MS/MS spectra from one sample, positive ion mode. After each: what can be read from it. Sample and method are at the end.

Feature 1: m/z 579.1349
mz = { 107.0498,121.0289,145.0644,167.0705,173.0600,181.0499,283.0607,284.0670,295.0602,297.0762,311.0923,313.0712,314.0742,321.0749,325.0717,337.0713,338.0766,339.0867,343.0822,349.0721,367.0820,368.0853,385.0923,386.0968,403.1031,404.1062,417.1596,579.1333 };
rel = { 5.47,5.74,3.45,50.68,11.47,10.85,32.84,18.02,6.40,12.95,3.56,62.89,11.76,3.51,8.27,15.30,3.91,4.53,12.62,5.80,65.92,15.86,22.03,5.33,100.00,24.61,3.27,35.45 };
Likely formula C26H26O15 ([M+H]+, ion C26H27O15+). Class: Flavonoids. Estimated probability 0.99. RT 558 s.

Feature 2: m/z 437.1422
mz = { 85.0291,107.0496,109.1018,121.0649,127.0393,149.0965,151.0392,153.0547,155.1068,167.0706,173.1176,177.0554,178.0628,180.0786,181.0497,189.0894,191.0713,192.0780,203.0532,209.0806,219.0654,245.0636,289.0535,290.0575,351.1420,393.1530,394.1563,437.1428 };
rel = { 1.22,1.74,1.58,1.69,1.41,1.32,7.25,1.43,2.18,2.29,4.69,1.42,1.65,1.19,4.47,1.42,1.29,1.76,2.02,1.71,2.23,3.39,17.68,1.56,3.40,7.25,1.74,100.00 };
Likely formula C19H26O10 ([M+Na]+, ion C19H26NaO10+). Estimated probability 0.96. RT 558 s.
Candidates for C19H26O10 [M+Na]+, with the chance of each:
  CC(CCc1ccc(O)cc1)OC1OC(COC(=O)CC(=O)O)C(O)C(O)C1O (in silico) (10%)
  CC(C)c1ccc(CO)c(OC2OC(COC(=O)CC(=O)O)C(O)C(O)C2O)c1 (4%)
  none of these (86%)

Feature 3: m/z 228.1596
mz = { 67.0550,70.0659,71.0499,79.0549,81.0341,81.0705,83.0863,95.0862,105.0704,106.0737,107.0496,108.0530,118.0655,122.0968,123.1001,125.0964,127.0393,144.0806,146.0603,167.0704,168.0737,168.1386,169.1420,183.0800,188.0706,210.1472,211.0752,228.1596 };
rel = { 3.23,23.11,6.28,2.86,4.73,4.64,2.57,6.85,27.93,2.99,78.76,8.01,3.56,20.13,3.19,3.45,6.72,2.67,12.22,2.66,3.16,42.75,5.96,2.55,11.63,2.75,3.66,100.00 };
Ion formula C12H22NO3+; adduct and structure open. Estimated probability 1.00. RT 558 s.

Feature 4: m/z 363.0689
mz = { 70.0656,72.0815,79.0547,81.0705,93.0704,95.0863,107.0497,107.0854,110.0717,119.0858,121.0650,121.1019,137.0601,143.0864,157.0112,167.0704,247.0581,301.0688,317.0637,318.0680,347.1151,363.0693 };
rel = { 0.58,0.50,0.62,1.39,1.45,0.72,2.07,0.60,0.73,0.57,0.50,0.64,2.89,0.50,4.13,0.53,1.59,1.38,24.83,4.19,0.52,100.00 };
Likely formula C15H16O9 ([M+Na]+, ion C15H16NaO9+). Estimated probability 0.96. RT 558 s.

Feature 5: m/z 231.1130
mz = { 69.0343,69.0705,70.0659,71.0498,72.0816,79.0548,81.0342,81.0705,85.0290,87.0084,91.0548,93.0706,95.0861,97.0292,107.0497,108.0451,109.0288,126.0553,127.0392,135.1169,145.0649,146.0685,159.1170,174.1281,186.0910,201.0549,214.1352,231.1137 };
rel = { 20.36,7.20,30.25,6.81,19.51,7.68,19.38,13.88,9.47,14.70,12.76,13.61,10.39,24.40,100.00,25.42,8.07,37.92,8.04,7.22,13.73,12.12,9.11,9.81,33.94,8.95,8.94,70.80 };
Ion formula C13H15N2O2+; adduct and structure open. Estimated probability 0.96. RT 559 s.

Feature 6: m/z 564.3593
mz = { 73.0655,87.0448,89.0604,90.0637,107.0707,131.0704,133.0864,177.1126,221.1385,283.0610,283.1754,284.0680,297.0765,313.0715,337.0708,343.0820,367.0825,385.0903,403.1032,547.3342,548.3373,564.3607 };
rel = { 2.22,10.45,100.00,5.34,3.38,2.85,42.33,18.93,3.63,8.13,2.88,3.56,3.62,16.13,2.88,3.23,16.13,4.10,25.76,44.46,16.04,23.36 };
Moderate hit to dodecaethylene glycol, OCCOCCOCCOCCOCCOCCOCCOCCOCCOCCOCCOCCO; C24H50O13 as [M+NH4]+. The formula is firmer than the structure. RT 560 s.

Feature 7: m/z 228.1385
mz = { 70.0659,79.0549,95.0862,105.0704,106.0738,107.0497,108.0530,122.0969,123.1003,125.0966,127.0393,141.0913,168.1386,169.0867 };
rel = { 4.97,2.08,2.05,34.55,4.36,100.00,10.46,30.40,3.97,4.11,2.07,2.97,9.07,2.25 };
Likely formula C15H17NO ([M+H]+, ion C15H18NO+). Class: Phenols. Estimated probability 1.00. RT 560 s.
Candidates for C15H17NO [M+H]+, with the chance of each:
  4-[(2-phenylethylamino)methyl]phenol, Oc1ccc(CNCCc2ccccc2)cc1 (34%)
  2-[(2-phenylethylamino)methyl]phenol, Oc1ccccc1CNCCc1ccccc1 (6%)
  none of these (60%)

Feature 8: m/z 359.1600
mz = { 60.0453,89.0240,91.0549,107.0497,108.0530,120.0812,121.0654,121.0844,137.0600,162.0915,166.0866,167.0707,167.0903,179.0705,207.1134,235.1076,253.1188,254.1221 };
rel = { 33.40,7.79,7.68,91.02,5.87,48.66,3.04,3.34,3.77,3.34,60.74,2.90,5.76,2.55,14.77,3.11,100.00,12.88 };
Likely formula C19H22N2O5 ([M+H]+, ion C19H23N2O5+). Class: Carboxylic acids and derivatives. Estimated probability 0.96. RT 560 s.

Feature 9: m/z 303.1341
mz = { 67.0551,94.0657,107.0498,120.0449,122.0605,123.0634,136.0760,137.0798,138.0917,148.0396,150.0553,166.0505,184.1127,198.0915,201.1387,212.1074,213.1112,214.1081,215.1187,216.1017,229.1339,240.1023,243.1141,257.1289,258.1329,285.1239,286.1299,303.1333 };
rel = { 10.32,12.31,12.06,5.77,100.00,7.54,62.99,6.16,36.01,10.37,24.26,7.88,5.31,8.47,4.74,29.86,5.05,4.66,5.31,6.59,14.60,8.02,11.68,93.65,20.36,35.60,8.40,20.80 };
Likely formula C16H18N2O4 ([M+H]+, ion C16H19N2O4+). Estimated probability 0.95. RT 561 s.

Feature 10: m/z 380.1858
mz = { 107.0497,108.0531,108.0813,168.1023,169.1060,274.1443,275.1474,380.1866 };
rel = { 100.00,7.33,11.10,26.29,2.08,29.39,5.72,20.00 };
Ion formula C23H26NO4+; adduct and structure open. Estimated probability 0.94. RT 561 s.

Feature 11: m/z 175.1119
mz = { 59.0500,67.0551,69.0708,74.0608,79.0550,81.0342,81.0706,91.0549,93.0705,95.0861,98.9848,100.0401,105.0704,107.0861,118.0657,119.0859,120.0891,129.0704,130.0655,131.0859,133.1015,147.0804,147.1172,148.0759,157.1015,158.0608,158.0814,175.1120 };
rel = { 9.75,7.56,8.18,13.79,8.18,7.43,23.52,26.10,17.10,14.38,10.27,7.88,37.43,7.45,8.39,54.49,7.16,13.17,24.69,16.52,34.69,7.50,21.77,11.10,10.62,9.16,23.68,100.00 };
Formula only (level 4): ion C12H15O+; adduct uncertain. RT 561 s.

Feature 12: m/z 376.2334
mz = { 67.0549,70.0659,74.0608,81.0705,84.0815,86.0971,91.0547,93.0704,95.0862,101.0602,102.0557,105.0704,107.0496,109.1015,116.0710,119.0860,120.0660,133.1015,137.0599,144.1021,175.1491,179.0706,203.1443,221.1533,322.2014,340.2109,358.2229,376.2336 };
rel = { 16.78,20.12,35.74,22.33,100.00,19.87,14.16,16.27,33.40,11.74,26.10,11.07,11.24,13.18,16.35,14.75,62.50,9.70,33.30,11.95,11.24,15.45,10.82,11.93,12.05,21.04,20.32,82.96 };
Ion formula C18H34NO7+; adduct and structure open. Estimated probability 0.96. RT 562 s.

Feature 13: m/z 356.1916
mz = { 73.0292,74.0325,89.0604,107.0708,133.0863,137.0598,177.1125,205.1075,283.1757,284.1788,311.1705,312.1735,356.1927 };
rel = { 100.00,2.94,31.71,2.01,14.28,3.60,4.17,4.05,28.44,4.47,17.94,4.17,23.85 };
Tentative composition C14H30NO9+. Estimated probability 0.51. RT 563 s.
Candidates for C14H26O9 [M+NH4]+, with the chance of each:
  O=COCCOCCOCCOCCOCCOCCOC=O (in silico) (9%)
  O=C(O)CCOCCOCCOCCOCCOCCC(=O)O (4%)
  none of these (87%)

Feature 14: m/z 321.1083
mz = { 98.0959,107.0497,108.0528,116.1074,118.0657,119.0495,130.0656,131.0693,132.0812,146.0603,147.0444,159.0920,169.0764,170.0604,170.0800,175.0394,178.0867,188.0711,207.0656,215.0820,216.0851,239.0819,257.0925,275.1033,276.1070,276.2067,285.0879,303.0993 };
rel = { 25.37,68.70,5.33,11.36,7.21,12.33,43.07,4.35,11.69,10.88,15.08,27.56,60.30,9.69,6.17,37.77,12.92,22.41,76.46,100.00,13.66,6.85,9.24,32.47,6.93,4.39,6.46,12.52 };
Likely formula C15H16N2O6 ([M+H]+, ion C15H17N2O6+). Class: Carboxylic acids and derivatives. Estimated probability 1.00. RT 564 s.
Candidates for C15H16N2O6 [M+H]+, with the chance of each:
  O=C(O)CC(NC(Cc1c[nH]c2ccccc12)C(=O)O)C(=O)O (14%)
  O=C(O)CC(O)C(=O)NC(Cc1c[nH]c2ccccc12)C(=O)O (in silico) (8%)
  none of these (78%)

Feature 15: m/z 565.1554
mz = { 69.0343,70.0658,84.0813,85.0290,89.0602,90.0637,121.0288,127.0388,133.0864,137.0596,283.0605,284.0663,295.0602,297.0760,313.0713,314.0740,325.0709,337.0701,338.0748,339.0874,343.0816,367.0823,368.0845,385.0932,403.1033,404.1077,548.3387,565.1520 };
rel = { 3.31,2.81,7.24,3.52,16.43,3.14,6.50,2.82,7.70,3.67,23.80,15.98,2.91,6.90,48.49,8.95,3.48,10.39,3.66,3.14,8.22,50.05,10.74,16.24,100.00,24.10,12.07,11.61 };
Likely formula C26H28O14 ([M+H]+, ion C26H29O14+). Class: Flavonoids. Estimated probability 0.99. RT 564 s.

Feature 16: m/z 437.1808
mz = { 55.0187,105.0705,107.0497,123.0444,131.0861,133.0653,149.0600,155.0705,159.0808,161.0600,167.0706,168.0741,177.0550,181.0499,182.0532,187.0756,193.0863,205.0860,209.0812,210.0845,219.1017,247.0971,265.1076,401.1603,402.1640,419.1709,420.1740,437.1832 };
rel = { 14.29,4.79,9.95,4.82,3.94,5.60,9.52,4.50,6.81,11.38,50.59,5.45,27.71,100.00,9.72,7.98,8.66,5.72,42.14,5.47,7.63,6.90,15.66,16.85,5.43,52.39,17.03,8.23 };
Likely formula C22H28O9 ([M+H]+, ion C22H29O9+). Class: Dibenzylbutane lignans. Estimated probability 1.00. RT 565 s.
Candidates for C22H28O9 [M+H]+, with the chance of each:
  COc1cc(CC(CO)C(CO)C(=O)c2cc(OC)c(O)c(OC)c2)cc(OC)c1O (in silico) (14%)
  COc1cc(C2OC(c3cc(OC)c(O)c(OC)c3)C(CO)C2CO)cc(OC)c1O (6%)
  none of these (80%)

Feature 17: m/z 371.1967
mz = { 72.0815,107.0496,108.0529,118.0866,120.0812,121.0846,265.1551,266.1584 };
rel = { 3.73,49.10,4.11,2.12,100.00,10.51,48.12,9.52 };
Likely formula C21H26N2O4 ([M+H]+, ion C21H27N2O4+). Estimated probability 1.00. RT 566 s.

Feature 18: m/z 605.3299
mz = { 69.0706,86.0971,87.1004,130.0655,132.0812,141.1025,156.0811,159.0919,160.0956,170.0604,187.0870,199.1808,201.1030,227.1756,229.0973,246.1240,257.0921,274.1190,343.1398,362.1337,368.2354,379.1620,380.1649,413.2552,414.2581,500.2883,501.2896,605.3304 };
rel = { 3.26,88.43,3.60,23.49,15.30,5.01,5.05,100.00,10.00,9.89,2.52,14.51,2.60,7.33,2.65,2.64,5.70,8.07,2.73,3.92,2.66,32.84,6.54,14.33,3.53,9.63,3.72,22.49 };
Likely formula C29H44N6O8 ([M+H]+, ion C29H45N6O8+). Class: Polypeptides. Estimated probability 1.00. RT 567 s.

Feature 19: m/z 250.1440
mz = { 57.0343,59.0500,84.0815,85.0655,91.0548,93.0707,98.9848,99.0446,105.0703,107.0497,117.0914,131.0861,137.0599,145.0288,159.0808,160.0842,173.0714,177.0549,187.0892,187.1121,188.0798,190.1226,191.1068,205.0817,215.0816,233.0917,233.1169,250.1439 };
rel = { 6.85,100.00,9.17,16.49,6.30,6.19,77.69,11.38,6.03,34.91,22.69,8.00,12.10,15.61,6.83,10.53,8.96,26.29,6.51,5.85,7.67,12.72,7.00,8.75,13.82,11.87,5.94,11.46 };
Ion formula C14H20NO3+; adduct and structure open. Estimated probability 0.99. RT 567 s.

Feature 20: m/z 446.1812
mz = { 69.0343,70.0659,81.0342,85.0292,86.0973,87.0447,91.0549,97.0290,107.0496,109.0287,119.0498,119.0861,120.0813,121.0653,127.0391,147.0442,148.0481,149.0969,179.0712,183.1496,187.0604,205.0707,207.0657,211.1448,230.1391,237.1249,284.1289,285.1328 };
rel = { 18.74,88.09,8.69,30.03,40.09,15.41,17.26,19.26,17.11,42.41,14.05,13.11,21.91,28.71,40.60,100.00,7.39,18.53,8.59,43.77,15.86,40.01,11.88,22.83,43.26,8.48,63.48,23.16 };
Likely formula C23H27NO8 ([M+H]+, ion C23H28NO8+). Estimated probability 0.94. RT 568 s.
Candidates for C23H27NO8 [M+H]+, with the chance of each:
  O=C(C=Cc1ccc(O)cc1)NCCc1ccc(OC2OC(CO)C(O)C(O)C2O)cc1 (11%)
  O=C(C=Cc1ccc(OC2OC(CO)C(O)C(O)C2O)cc1)NCCc1ccc(O)cc1 (11%)
  none of these (78%)

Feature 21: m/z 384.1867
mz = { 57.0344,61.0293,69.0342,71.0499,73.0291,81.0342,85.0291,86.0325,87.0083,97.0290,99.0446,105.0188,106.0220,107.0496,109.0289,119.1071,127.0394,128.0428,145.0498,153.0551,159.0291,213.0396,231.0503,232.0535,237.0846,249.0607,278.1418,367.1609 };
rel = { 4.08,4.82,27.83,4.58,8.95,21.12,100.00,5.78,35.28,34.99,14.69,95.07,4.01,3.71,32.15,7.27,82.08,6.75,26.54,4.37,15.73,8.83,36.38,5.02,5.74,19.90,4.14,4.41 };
Likely formula C15H26O10 ([M+NH4]+, ion C15H30NO10+). Estimated probability 0.98. RT 568 s.
Candidates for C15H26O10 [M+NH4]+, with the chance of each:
  CCCCOCCOC1OC(COC(=O)CC(=O)O)C(O)C(O)C1O (in silico) (19%)
  none of these (81%)

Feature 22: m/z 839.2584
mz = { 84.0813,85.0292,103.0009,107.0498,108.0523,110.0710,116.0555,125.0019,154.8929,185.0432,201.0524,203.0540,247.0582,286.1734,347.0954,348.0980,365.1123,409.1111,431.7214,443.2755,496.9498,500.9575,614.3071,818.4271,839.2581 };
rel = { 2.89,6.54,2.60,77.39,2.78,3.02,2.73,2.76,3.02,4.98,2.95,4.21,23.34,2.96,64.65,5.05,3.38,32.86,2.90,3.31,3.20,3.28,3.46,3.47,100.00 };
Likely formula C36H48O21 ([M+Na]+, ion C36H48NaO21+). Estimated probability 0.96. RT 569 s.

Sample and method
Organism or sample type: Cyrtopodium glutiniferum
Instrument: Q Exactive Plus
Preparation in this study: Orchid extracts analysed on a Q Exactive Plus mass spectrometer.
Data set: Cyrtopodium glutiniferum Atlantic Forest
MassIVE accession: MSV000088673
